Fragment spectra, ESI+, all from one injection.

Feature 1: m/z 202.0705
69.0697 31 C5H9+
84.0443 80 C4H6NO+
86.0962 100 C5H12N+
96.0444 34 C5H6NO+
112.0392 66 C5H6NO2+ (C3H6O3 lost)
114.0546 50 C5H8NO2+ (C3H4O3 lost)
143.0339 52 C6H7O4+ (C2H5NO lost)
156.0652 30 C7H10NO3+ (CH2O2 lost)
156.1015 49
160.0600 68 C6H10NO4+ (C2H2O lost)
160.0751 38
174.0759 30 C7H12NO4+ (CO lost)
184.1328 36
202.0699 37 precursor
Which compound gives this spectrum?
Composition C8H12NO5+; not identified further. Observed at 0.1 min.
Structure candidates, most likely first: CC(=O)NC1C(=O)OC(CO)C(O)C1O as [M+H-H2O]+: 0.28; CC(=O)NC1C2OCC(O2)C2OC12O as [M+H]+: 0.11; N-acetyl-glucosaminic acid, CC(=O)NC(C(=O)O)C(O)C(O)C(O)CO as [M+H-2H2O]+: 0.05; CC(=O)NC(C=O)C(O)C(=O)C(O)CO as [M+H-H2O]+ (in silico): 0.03; other: 0.53

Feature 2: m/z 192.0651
81.0330 4 C5H5O+
91.0540 6 C7H7+
105.0697 7 C8H9+ (C2HNO3 lost)
118.0648 9 C8H8N+ (C2H2O3 lost)
120.0805 9 C8H10N+ (C2O3 lost)
121.0639 5 C8H9O+ (C2HNO2 lost)
146.0597 100 C9H8NO+ (CH2O2 lost)
146.0961 21
148.0748 5 C9H10NO+ (CO2 lost)
150.0546 4 C8H8NO2+ (C2H2O lost)
164.0700 11 C9H10NO2+ (CO lost)
164.1063 4
174.0542 9 C10H8NO2+ (H2O lost)
192.0632 27 precursor
Best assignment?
Ion C10H10NO3+, likely [M+H]+ of C10H9NO3; structure open. Observed at 0.1 min.
Structure candidates for C10H9NO3 [M+H]+, most likely first: (2-oxo-2,3-dihydro-1H-indol-3-yl)acetic acid, O=C(O)CC1C(O)=Nc2ccccc21: 0.47; 5-hydroxyindole-3-acetic acid, O=C(O)Cc1c[nH]c2ccc(O)cc12: 0.10; other: 0.43

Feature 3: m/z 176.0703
79.0538 17 C6H7+ (C4H3NO2 lost)
88.0213 32
104.0494 49 C7H6N+ (C3H4O2 lost)
105.0698 24 C8H9+ (C2HNO2 lost)
122.0600 29 C7H8NO+ (C3H2O lost)
132.0441 38 C8H6NO+ (C2H4O lost)
132.0804 58 C9H10N+ (CO2 lost)
136.0391 27 C7H6NO2+ (C3H4 lost)
136.0755 27
137.1068 20
150.0542 58 C8H8NO2+ (C2H2 lost)
150.0910 27
160.0390 100 C9H6NO2+ (CH4 lost)
160.0742 17
What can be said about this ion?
Composition C10H10NO2+; not identified further. Observed at 0.1 min.

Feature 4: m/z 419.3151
57.0701 43 C4H9+
67.0541 2
69.0699 3
71.0854 83 C5H11+
81.0698 4
83.0854 2
85.1011 37 C6H13+
93.0698 2
95.0851 2
105.0694 2
149.0231 100 C8H5O3+
175.1108 2
365.3188 3
369.9401 2
What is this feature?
Composition C26H43O4+; not identified further. Observed at 0.1 min.

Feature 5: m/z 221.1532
55.0545 33 C4H7+
57.0701 24 C4H9+
67.0543 60 C5H7+
69.0699 26 C5H9+
79.0540 23 C6H7+
81.0697 82 C6H9+
91.0538 23 C7H7+
93.0695 27 C7H9+
95.0853 100 C7H11+
105.0697 23 C8H9+
109.1009 56 C8H13+
119.0852 23 C9H11+
196.0060 50
221.1535 30 precursor
Annotation?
Composition C14H21O2+; not identified further. Observed at 0.2 min.

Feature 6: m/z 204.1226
60.0809 13 C3H10N+
85.0282 100 C4H5O2+
144.1015 3
145.0492 8 C6H9O4+ (C3H9N lost)
204.1226 33 precursor
Best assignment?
Composition C9H18NO4+; not identified further. Likely class: Carboxylic acids and derivatives. Observed at 0.3 min.

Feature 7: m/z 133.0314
53.0388 4 C4H5+ (CH4O2S lost)
57.0337 4 C3H5O+ (C2H4OS lost)
58.9951 10 C2H3S+ (C3H6O2 lost)
61.0108 67 C2H5S+ (C3H4O2 lost)
74.9898 4 C2H3OS+ (C3H6O lost)
75.0262 5 C3H7S+ (C2H2O2 lost)
77.0053 4 C2H5OS+ (C3H4O lost)
85.0105 8 C4H5S+ (CH4O2 lost)
85.0282 13 C4H5O2+ (CH4S lost)
87.0261 100 C4H7S+ (CH2O2 lost)
91.0581 4
105.0003 6 C3H5O2S+ (C2H4 lost)
105.0366 4
133.0315 45 precursor
Identity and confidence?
Ion C5H9O2S+, likely [M+H]+ of C5H8O2S; structure open. Observed at 0.3 min.
Structure candidates for C5H8O2S [M+H]+, most likely first: 3-methylsulfanyloxolan-2-one, CSC1CCOC1=O: 0.42; other: 0.58

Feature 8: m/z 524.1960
91.0540 15 C7H7+
95.0489 7 C6H7O+
119.0489 31 C8H7O+
123.0437 42 C7H7O2+
136.0754 100
147.0437 18 C9H7O2+
165.0542 68 C9H9O3+
182.0808 97 C9H12NO3+
Identity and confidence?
Level 4: C21H34NO14+. Observed at 0.3 min.

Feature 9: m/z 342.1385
57.0336 5 C3H5O+
61.0286 6 C2H5O2+
69.0335 16 C4H5O+
70.0650 5
81.0336 6 C5H5O+
85.0283 100 C4H5O2+
97.0283 26 C5H5O2+
99.0440 5 C5H7O2+
109.0280 7 C6H5O2+
110.0710 5
127.0387 25 C6H7O3+
145.0492 43 C6H9O4+
162.0762 9 C6H12NO4+
163.0600 8 C6H11O5+
What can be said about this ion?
Ion C12H24NO10+, likely [M+NH4]+ of C12H20O10; structure open. Observed at 0.3 min.
Structure candidates for C12H20O10 [M+NH4]+, most likely first: bis-fructose 2',1:2,1'-dianhydride, OCC1OC2(COC3(CO2)OC(CO)C(O)C3O)C(O)C1O: 0.11; OCC1OC(O)C(O)C(O)C1OC1OC2COC(C2O)C1O: 0.10; OCC1OC2OCC3(OCC(O)C(O)C3O)OC2C(O)C1O: 0.10; OCC1OC2OC3C(OC(CO)C(O)C3O)OC2C(O)C1O: 0.10; OCC1OC2OCC3(OC(CO)C(O)C3O)OC2C(O)C1O: 0.09; other: 0.50

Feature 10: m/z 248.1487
60.0809 9 C3H10N+
72.0807 3
85.0282 100 C4H5O2+
86.0962 2
87.0438 4
103.0387 12 C4H7O3+
144.1017 3 C7H14NO2+
189.0753 8 C8H13O5+ (C3H9N lost)
248.1488 65 precursor
Which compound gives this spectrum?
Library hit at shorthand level: CAR 4:0;O | C11H21NO5 | [M+H]+. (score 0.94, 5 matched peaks). Observed at 0.4 min.

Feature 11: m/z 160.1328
55.0544 3 C4H7+
56.9424 2
58.0653 14 C3H8N+
59.0493 3 C3H7O+
59.0731 9
60.0809 33 C3H10N+
69.0698 1 C5H9+ (C3H9NO2 lost)
72.9370 2
101.0595 3 C5H9O2+ (C3H9N lost)
113.9634 7
114.0911 2 C6H12NO+ (C2H6O lost)
118.0648 6
132.0806 2
160.1329 100 precursor
Which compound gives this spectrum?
Composition C8H18NO2+; not identified further. Observed at 0.4 min.

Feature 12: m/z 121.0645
53.0389 10 C4H5+ (C4H4O lost)
55.0180 1
77.0384 4 C6H5+ (C2H4O lost)
91.0541 35 C7H7+ (CH2O lost)
93.0697 45 C7H9+ (CO lost)
95.0490 18 C6H7O+ (C2H2 lost)
103.0541 50 C8H7+ (H2O lost)
105.0446 3
121.0646 100 precursor
Annotation?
Composition C8H9O+; not identified further. Observed at 0.4 min.

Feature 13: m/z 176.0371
58.9952 27 C2H3S+
70.0650 14 C4H8N+
72.0443 8 C3H6NO+
84.0442 100 C4H6NO+ (C2H4O2S lost)
86.0057 31 C3H4NS+ (C3H6O3 lost)
86.9898 13 C3H3OS+ (C3H7NO2 lost)
105.0003 15 C3H5O2S+ (C3H5NO lost)
112.0213 33 C5H6NS+ (CH2O2 + H2O lost)
116.0704 14 C5H10NO2+ (COS lost)
130.0319 62 C5H8NOS+ (CH2O2 lost)
130.0647 8
148.0423 17 C5H10NO2S+ (CO lost)
159.0761 9
176.0373 58 precursor
Identity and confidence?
Composition C6H10NO3S+; not identified further. Observed at 0.4 min.
Structure candidates, most likely first: 2-acetyl-1,3-thiazolidine-4-carboxylic acid, CC(=O)C1NC(C(=O)O)CS1 as [M+H]+: 0.13; Lactoylcysteine, CC(O)C(=O)NC(CS)C(=O)O as [M+H-H2O]+: 0.03; other: 0.84

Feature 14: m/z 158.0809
56.0497 17 C3H6N+
67.0542 12 C5H7+ (C2H5NO3 lost)
70.0651 33 C4H8N+ (C3H4O3 lost)
84.0443 32 C4H6NO+ (C3H6O2 lost)
84.0806 40 C5H10N+ (C2H2O3 lost)
95.0490 15 C6H7O+ (CH5NO2 lost)
97.0075 15
98.0599 28 C5H8NO+ (C2H4O2 lost)
106.9917 27
112.0755 100 C6H10NO+ (CH2O2 lost)
112.1118 63
125.0024 20
140.0703 26 C7H10NO2+ (H2O lost)
158.0807 66 precursor
Best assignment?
Composition C7H12NO3+; not identified further. Observed at 0.4 min.

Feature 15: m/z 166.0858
56.0497 3
74.0235 9 C2H4NO2+ (C7H8 lost)
93.0697 3
103.0540 8 C8H7+ (CH5NO2 lost)
107.0489 3
108.0442 10 C6H6NO+ (C3H6O lost)
120.0806 100 C8H10N+ (CH2O2 lost)
121.0645 10 C8H9O+ (CH3NO lost)
124.0473 3
124.0753 2
131.0490 3
138.0545 5 C7H8NO2+ (C2H4 lost)
143.0020 3
166.0851 13 precursor
Identity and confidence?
Ion C9H12NO2+, likely [M+H]+ of C9H11NO2; structure open. Observed at 0.4 min.
Structure candidates for C9H11NO2 [M+H]+, most likely first: Phenylalanine, NC(Cc1ccccc1)C(=O)O: 0.30; other: 0.70

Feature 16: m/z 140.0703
67.0542 6 C5H7+ (C2H3NO2 lost)
68.0494 7 C4H6N+ (C3H4O2 lost)
70.0650 11 C4H8N+ (C3H2O2 lost)
74.0963 22
80.9450 7
94.0649 63 C6H8N+ (CH2O2 lost)
95.0491 6 C6H7O+ (CH3NO lost)
98.0598 12 C5H8NO+ (C2H2O lost)
111.9680 6
112.0391 12 C5H6NO2+ (C2H4 lost)
112.0754 18 C6H10NO+ (CO lost)
116.9655 21
122.0599 20 C7H8NO+ (H2O lost)
140.0699 100 precursor
Identity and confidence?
Composition C7H10NO2+; not identified further. Observed at 0.4 min.

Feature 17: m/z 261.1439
69.0699 10 C5H9+
84.0443 5 C4H6NO+
85.0283 4 C4H5O2+
86.0962 100 C5H12N+
98.9840 10
130.0497 3 C5H8NO3+
148.0602 14 C5H10NO4+
261.1448 14 precursor
What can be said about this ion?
C11H20N2O5, seen as [M+H]+. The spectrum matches Leu-Glu, CC(C)CC(N)C(=O)NC(CCC(=O)O)C(=O)O (MSI level 2). No standard was run, so an isomer is possible. Observed at 0.4 min.

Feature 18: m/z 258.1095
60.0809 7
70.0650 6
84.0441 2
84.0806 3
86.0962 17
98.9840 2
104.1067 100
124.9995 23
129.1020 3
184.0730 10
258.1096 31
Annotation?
Not annotated. Observed at 0.5 min.

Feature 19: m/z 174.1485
58.0653 15 C3H8N+
59.0731 8
60.0809 41 C3H10N+
69.0698 6 C5H9+
73.0647 4 C4H9O+
84.0443 2
86.0962 4 C5H12N+ (C4H8O2 lost)
114.0550 2
128.0704 3
128.1067 3
133.0074 5
146.0598 4
151.0179 2
174.1485 100 precursor
Which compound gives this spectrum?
Level 3: related to the [M+H]+ ion of Valine betaine, CC(C)C(C(=O)[O-])[N+](C)(C)C, with +CH2 (+14.0157 Da). So [M+H]+ of C9H19NO2. Treat the relationship as a lead only. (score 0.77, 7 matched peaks). Observed at 0.5 min.

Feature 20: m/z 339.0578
69.0335 5 C4H5O+
70.0651 10 C4H8N+
72.0807 4 C4H10N+
84.0443 6 C4H6NO+
84.0807 11 C5H10N+
86.0962 7 C5H12N+
97.0283 100 C5H5O2+
110.0711 4
113.0343 3
129.1017 5 C6H13N2O+
227.0659 3
Identity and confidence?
Ion C10H16N2O9P+, likely [M+H]+ of C10H15N2O9P; structure open. Observed at 0.5 min.
Structure candidates for C10H15N2O9P [M+H]+, most likely first: COP(=O)(O)OCC1OC(n2ccc(=O)[nH]c2=O)C(O)C1O: 0.49; other: 0.51

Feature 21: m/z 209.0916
70.0651 100 C4H8N+
74.0235 13 C2H4NO2+
84.0442 53 C4H6NO+
94.0650 60 C6H8N+ (piece *c1ccccc1N)
118.0648 17 C8H8N+ (C2H5NO3 lost)
120.0442 21 C7H6NO+ (piece *C(=O)c1ccccc1N)
123.0230 15
135.0230 23
136.0753 25 C8H10NO+ (piece *CC(=O)c1ccccc1N)
146.0597 49 C9H8NO+ (CH5NO2 lost)
174.0547 18 C10H8NO2+ (H2O + NH3 lost)
181.0967 66 C9H13N2O2+ (CO lost)
192.0651 37 C10H10NO3+ (NH3 lost)
209.0922 47 precursor
Identity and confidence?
C10H12N2O3, seen as [M+H]+; assigned to Kynurenine, Nc1ccccc1C(=O)CC(N)C(=O)O. Observed at 0.6 min.
Structure candidates for C10H12N2O3 [M+H]+, most likely first: Kynurenine, Nc1ccccc1C(=O)CC(N)C(=O)O: 1.00; other: 0.00

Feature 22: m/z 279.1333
67.0542 3
70.0651 100 C4H8N+
81.0697 4 C6H9+
95.0853 3
120.0805 3
149.0229 21 C8H5O3+
189.0115 3
219.0563 8
279.1342 21 precursor
What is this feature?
Ion C14H19N2O4+, likely [M+H]+ of C14H18N2O4; structure open. Observed at 0.6 min.
Structure candidates for C14H18N2O4 [M+H]+, most likely first: prolyltyrosine, O=C(O)C(Cc1ccc(O)cc1)NC(=O)C1CCCN1: 0.49; O=CN(C1CCCN1)C(Cc1ccc(O)cc1)C(=O)O: 0.03; other: 0.48

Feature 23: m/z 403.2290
55.0545 7 C4H7+
60.0445 8 C2H6NO+
60.0557 7
70.0651 29 C4H8N+
72.0807 85 C4H10N+
112.0865 4 C5H10N3+
115.0863 5 C5H11N2O+
116.0703 10 C5H10NO2+
142.0973 8 C6H12N3O+
158.0920 10 C6H12N3O2+
159.1124 3 C7H15N2O2+
175.1186 19 C6H15N4O2+
257.1600 5 C11H21N4O3+
403.2288 100 precursor
What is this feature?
Ion C16H31N6O6+, likely [M+H]+ of C16H30N6O6; structure open. Observed at 0.6 min.

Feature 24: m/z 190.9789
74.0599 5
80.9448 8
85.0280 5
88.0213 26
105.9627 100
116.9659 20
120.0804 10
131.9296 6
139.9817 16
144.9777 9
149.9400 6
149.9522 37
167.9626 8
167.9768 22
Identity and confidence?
No confident match or formula. Observed at 0.6 min.

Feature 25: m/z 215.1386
55.0545 9 C4H7+
70.0651 31 C4H8N+ pyrrolinium (proline/pyrrolidine immonium)
72.0807 71 C4H10N+ valine immonium
86.0961 3 C5H12N+
95.0853 5
116.0704 100 C5H10NO2+ (piece *N1CCCC1C(=O)O)
116.9659 4
142.9815 6
169.0602 2
170.9763 2
215.1394 15 precursor
What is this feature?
Putatively Valylproline (C10H18N2O3, [M+H]+): CC(C)C(N)C(=O)N1CCCC1C(=O)O. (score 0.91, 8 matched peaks). Observed at 0.7 min.

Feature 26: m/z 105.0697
53.0389 5 C4H5+ (C4H4 lost)
59.0687 1
77.0384 2 C6H5+ (C2H4 lost)
79.0541 31 C6H7+ (C2H2 lost)
81.0335 1
95.0490 11
103.0541 23
105.0697 100 precursor
Which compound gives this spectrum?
Composition C8H9+; not identified further. Observed at 0.8 min.

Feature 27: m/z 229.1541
67.0542 5 C5H7+
70.0651 100 C4H8N+
86.0962 4
109.1010 3
116.9659 4
142.9815 7
154.9413 4
154.9814 13
168.9968 4
172.9520 5
172.9913 3
199.0077 7
211.0083 4
229.1549 27 precursor
What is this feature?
Ion C11H21N2O3+, likely [M+H]+ of C11H20N2O3; structure open. Observed at 0.8 min.

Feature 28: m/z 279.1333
67.0541 5
70.0650 37 C4H8N+ pyrrolinium (proline/pyrrolidine immonium)
81.0697 5
91.0540 21 C7H7+ benzyl/tropylium
95.0853 3
114.0546 4 C5H8NO2+ (piece *N1CCCC1C(=O)O)
116.0703 94 C5H10NO2+ (piece *N1CCCC1C(=O)O)
119.0489 20 C8H7O+
136.0754 100 C8H10NO+ tyrosine immonium
147.0439 3 C9H7O2+
149.0230 29
219.0564 12
262.1068 4 C14H16NO4+ (NH3 lost)
279.1326 29 precursor
Identity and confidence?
[M+H]+ of tyrosyl-proline (C14H18N2O4); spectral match. NC(Cc1ccc(O)cc1)C(=O)N1CCCC1C(=O)O Isomers are not excluded. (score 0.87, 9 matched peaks). Observed at 0.9 min.

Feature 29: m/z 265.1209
56.0497 100 C3H6N+
57.0701 13 C4H9+
61.0108 40 C2H5S+
69.0698 14 C5H9+
70.0650 14 C4H8N+
74.0599 26 C3H8NO+
81.0698 20 C6H9+
93.0697 17 C7H9+
95.0853 16 C7H11+
98.9752 23 H3O4S+
104.0527 83 C4H10NS+
116.0703 30 C5H10NO2+
134.0810 75 C5H12NO3+
144.0652 14 C6H10NO3+
What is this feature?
Ion C10H21N2O4S+, likely [M+H]+ of C10H20N2O4S; structure open. Likely class: Carboxylic acids and derivatives. Observed at 1.0 min.
Structure candidates for C10H20N2O4S [M+H]+, most likely first: COC(=O)C(NC(=O)C(N)CCSC)C(C)O (in silico): 0.16; other: 0.84

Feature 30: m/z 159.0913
55.9346 32
72.9370 10
90.9475 7
107.9501 7
115.0540 8 C9H7+ (CH4N2 lost)
117.0570 9 C8H7N+•
128.9505 27
130.0649 20 C9H8N+ (CH3N lost)
132.0805 84 C9H10N+ (HCN lost)
135.9451 16
141.0179 4
142.0648 14 C10H8N+ (NH3 lost)
146.9611 6
159.0913 100 precursor
Best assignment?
Composition C10H11N2+; not identified further. Observed at 1.1 min.
Structure candidates for C10H12N2O [M+H-H2O]+, most likely first: 2-amino-1-(1H-indol-3-yl)ethanol, NCC(O)c1c[nH]c2ccccc12: 0.11; other: 0.89

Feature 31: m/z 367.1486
118.0649 30 C8H8N+
130.0647 51 C9H8N+
132.0808 24 C9H10N+
144.0805 45 C10H10N+
146.0595 100 C9H8NO+
156.0805 47 C11H10N+
168.0804 19 C12H10N+
170.0604 20 C11H8NO+
188.0700 81 C11H10NO2+
229.0967 94 C13H13N2O2+
258.1120 18 C15H16NO3+
331.1281 30
332.1126 37 C17H18NO6+ (H2O + NH3 lost)
349.1386 86
What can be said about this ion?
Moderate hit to 1-beta-D-Glucopyranosyl-L-tryptophan, NC(Cc1cn(C2OC(CO)C(O)C(O)C2O)c2ccccc12)C(=O)O; C17H22N2O7 as [M+H]+. The formula is firmer than the structure. Observed at 1.1 min.

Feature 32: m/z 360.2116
69.0699 7 C5H9+
70.0649 6 C4H8N+
72.0807 58 C4H10N+
74.0600 20 C3H8NO+
84.0441 3
85.0282 9 C4H5O2+
86.0963 100 C5H12N+
145.0496 3
148.0605 15 C5H10NO4+
185.1646 51 C10H21N2O+
213.1596 34 C11H21N2O2+
247.1283 8 C10H19N2O5+
262.1301 7
360.2082 4 precursor
Best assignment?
Ion C16H30N3O6+, likely [M+H]+ of C16H29N3O6; structure open. Likely class: Polypeptides. Observed at 1.1 min.
Structure candidates for C16H29N3O6 [M+H]+, most likely first: Ile-Val-Glu, CCC(C)C(N)C(=O)NC(C(=O)NC(CCC(=O)O)C(=O)O)C(C)C: 0.48; Leu-Val-Glu, CC(C)CC(N)C(=O)NC(C(=O)NC(CCC(=O)O)C(=O)O)C(C)C: 0.06; Val-Ile-Glu, CCC(C)C(NC(=O)C(N)C(C)C)C(=O)NC(CCC(=O)O)C(=O)O: 0.04; other: 0.42

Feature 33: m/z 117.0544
53.0388 6 C4H5+ (CH2O2 + H2O lost)
57.0337 8 C3H5O+ (C2H4O2 lost)
69.0334 100 C4H5O+ (CH4O2 lost)
70.0651 3
71.0491 46 C4H7O+ (CH2O2 lost)
71.0684 14
72.0443 3
72.0807 3
73.0283 7 C3H5O2+ (C2H4O lost)
80.9450 11
81.0334 7 C5H5O+ (2 H2O lost)
98.9554 5
99.0438 27 C5H7O2+ (H2O lost)
117.0544 17 precursor
Annotation?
Composition C5H9O3+; not identified further. Observed at 1.2 min.

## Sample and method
Species: Mus musculus
Instrument: Q Exactive
Preparation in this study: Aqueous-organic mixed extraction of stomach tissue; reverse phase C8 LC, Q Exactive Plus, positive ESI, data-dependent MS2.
Run details: health: uninfected; time: 89 days; material: stomach tissue; method: C8 reverse phase, positive ESI, Q Exactive Plus, ddMS2; stomach position: right
Data set: Mice GIMap Stomach Positive
